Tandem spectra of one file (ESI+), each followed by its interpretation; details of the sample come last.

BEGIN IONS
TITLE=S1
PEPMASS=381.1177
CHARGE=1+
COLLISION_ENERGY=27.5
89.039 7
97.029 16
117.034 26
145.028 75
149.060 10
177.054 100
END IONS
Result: Ion formula C18H21O9+; adduct and structure open. Likely class: Cinnamic acids and derivatives.

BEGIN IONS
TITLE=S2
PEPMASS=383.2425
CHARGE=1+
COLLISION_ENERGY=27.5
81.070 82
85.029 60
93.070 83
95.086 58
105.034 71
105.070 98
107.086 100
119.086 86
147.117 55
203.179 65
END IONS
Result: Peaks explained: 107.086 C8H11+, 105.070 C8H9+. Ion formula C21H35O6+; adduct and structure open. Likely class: Prenol lipids.

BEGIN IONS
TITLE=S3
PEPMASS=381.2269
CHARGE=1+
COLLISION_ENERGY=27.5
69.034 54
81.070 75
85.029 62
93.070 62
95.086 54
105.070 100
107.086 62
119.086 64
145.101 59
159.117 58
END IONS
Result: Peaks explained: 119.086 C9H11+, 105.070 C8H9+, 85.029 C4H5O2+, 81.070 C6H9+. Ion formula C21H33O6+; adduct and structure open.

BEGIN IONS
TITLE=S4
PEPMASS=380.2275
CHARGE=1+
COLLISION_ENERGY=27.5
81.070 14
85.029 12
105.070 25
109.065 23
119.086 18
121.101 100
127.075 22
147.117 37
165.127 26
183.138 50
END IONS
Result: Peaks explained: 183.138 C11H19O2+, 147.117 C11H15+, 121.101 C9H13+. Likely formula C17H30O8 ([M+NH4]+, ion C17H34NO8+).

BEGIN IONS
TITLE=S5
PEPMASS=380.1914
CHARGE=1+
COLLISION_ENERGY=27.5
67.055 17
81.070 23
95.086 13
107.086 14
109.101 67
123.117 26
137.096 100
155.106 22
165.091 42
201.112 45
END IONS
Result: Likely formula C16H26O9 ([M+NH4]+, ion C16H30NO9+).

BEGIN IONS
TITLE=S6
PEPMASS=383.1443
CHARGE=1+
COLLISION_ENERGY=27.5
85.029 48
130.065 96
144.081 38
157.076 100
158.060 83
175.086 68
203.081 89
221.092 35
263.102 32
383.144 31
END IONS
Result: Fragments: 203.081 C11H11N2O2+, 158.060 C10H8NO+, 157.076 C10H9N2+, 130.065 C9H8N+. Likely formula C17H22N2O8 ([M+H]+, ion C17H23N2O8+).

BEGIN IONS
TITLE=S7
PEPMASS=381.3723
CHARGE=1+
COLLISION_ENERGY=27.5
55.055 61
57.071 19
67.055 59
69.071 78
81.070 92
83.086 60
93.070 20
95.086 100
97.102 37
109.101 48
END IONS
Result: Assigned ions: 95.086 C7H11+, 83.086 C6H11+, 81.070 C6H9+, 69.071 C5H9+, 67.055 C5H7+, 55.055 C4H7+. Likely formula C25H48O2 ([M+H]+, ion C25H49O2+).

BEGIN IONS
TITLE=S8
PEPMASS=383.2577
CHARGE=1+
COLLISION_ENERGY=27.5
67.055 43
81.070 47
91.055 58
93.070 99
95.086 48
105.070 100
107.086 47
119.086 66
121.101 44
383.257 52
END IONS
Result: Peaks explained: 119.086 C9H11+, 105.070 C8H9+, 93.070 C7H9+, 91.055 C7H7+. Likely formula C25H34O3 ([M+H]+, ion C25H35O3+). Likely class: Prenol lipids.
Ranked candidates for C25H34O3 [M+H]+: 5,6-epoxy-3-hydroxy-5,6-dihydro-12'-apo-beta-caroten-12'-al, CC(C=O)=CC=CC=C(C)C=CC=C(C)C=CC12OC1(C)CC(O)CC2(C)C: 0.25; CC(C=O)=CC=CC=C(C)C=CC=C(C)C=C=C1C(C)(C)CC(O)CC1(C)O: 0.04; CC(C=CC=C(C)C=CC1=C(C)C(=O)C(O)CC1(C)C)=CC=CC=C(C)CO (in silico): 0.03; none of these: 0.68

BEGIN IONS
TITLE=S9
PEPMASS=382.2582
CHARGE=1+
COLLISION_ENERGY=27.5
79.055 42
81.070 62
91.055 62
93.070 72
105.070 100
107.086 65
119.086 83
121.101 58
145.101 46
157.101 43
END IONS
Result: Assigned ions: 119.086 C9H11+, 107.086 C8H11+, 105.070 C8H9+, 93.070 C7H9+. Likely formula C21H32O5 ([M+NH4]+, ion C21H36NO5+).

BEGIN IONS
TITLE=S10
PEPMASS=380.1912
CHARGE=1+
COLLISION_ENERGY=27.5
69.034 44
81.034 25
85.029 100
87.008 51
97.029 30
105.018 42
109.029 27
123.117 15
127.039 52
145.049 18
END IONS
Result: Main product ions: 127.039 C6H7O3+, 85.029 C4H5O2+. Likely formula C16H26O9 ([M+NH4]+, ion C16H30NO9+).

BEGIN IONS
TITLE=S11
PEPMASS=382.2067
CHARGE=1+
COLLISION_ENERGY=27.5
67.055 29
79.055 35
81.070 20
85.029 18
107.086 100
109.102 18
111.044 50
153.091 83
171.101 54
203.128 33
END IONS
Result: Assigned ions: 203.128 C10H19O4+, 171.101 C9H15O3+, 153.091 C9H13O2+, 111.044 C6H7O2+, 107.086 C8H11+, 79.055 C6H7+. Likely formula C16H28O9 ([M+NH4]+, ion C16H32NO9+).

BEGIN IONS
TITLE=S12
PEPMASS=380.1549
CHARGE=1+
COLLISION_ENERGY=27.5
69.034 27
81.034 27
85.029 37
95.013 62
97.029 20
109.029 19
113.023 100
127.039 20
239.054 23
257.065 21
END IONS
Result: Fragments: 113.023 C5H5O3+, 95.013 C5H3O2+. Likely formula C15H22O10 ([M+NH4]+, ion C15H26NO10+).

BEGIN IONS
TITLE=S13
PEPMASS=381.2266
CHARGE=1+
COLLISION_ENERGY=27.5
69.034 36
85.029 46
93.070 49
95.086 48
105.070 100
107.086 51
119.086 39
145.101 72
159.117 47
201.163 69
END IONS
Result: Fragments: 201.163 C15H21+, 145.101 C11H13+, 107.086 C8H11+, 105.070 C8H9+, 95.086 C7H11+, 93.070 C7H9+. Ion formula C21H33O6+; adduct and structure open. Likely class: Prenol lipids.

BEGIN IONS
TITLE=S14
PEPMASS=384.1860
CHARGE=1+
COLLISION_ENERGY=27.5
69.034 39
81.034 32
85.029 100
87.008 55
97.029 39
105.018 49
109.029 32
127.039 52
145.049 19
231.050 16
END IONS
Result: Assigned ions: 87.008 C3H3O3+, 85.029 C4H5O2+. Likely formula C15H26O10 ([M+NH4]+, ion C15H30NO10+). Likely class: Organooxygen compounds.
Ranked candidates for C15H26O10 [M+NH4]+: CCCCOCCOC1OC(COC(=O)CC(=O)O)C(O)C(O)C1O (in silico): 0.19; none of these: 0.81

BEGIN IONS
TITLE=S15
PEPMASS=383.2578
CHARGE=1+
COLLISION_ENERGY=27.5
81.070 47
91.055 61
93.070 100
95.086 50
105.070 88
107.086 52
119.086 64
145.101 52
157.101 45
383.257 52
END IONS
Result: Assigned ions: 119.086 C9H11+, 105.070 C8H9+, 93.070 C7H9+. Likely formula C25H34O3 ([M+H]+, ion C25H35O3+). Likely class: Prenol lipids.
Ranked candidates for C25H34O3 [M+H]+: 5,6-epoxy-3-hydroxy-5,6-dihydro-12'-apo-beta-caroten-12'-al, CC(C=O)=CC=CC=C(C)C=CC=C(C)C=CC12OC1(C)CC(O)CC2(C)C: 0.25; CC(C=O)=CC=CC=C(C)C=CC=C(C)C=C=C1C(C)(C)CC(O)CC1(C)O: 0.04; CC(C=CC=C(C)C=CC1=C(C)C(=O)C(O)CC1(C)C)=CC=CC=C(C)CO (in silico): 0.03; none of these: 0.68

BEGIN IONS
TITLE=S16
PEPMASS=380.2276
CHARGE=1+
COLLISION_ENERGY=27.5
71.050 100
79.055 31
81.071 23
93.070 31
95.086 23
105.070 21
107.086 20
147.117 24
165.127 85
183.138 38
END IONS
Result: Peaks explained: 165.127 C11H17O+, 71.050 C4H7O+. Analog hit: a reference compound | CC(=O)CCC1=C(C)C(OC2OC(CO)C(O)C(O)C2O)C(O)CC1(C)C | [M+NH4]+ | delta -26.0157 | -C2H2. Ion C17H34NO8+, neutral C17H30O8. The link is tentative.

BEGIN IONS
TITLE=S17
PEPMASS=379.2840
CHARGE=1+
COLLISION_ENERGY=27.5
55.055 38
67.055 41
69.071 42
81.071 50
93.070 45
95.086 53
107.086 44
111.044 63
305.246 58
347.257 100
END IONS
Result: Peaks explained: 347.257 C22H35O3+, 111.044 C6H7O2+, 95.086 C7H11+, 81.071 C6H9+. Ion formula C23H39O4+; adduct and structure open.

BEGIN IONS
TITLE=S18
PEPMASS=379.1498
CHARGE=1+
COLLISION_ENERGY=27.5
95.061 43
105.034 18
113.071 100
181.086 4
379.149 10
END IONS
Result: Main product ions: 113.071 C5H9N2O+, 105.034 C7H5O+, 95.061 C5H7N2+. C18H23N2O7+ fits the precursor and fragments; [M+H]+ of C18H22N2O7. Structure not assigned.

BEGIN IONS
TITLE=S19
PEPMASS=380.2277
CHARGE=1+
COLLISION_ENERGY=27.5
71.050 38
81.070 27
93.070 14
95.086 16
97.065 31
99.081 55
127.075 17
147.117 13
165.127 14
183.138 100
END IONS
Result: Fragments: 183.138 C11H19O2+, 99.081 C6H11O+, 71.050 C4H7O+. Likely formula C17H30O8 ([M+NH4]+, ion C17H34NO8+).

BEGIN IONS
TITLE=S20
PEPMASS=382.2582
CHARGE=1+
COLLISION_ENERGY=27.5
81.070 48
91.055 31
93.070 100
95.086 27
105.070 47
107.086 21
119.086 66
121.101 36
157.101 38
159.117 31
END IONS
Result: Main product ions: 119.086 C9H11+, 93.070 C7H9+. Ion formula C21H36NO5+; adduct and structure open.

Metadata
Species named by the depositors: Prunus persica
MS platform: Q Exactive
Title: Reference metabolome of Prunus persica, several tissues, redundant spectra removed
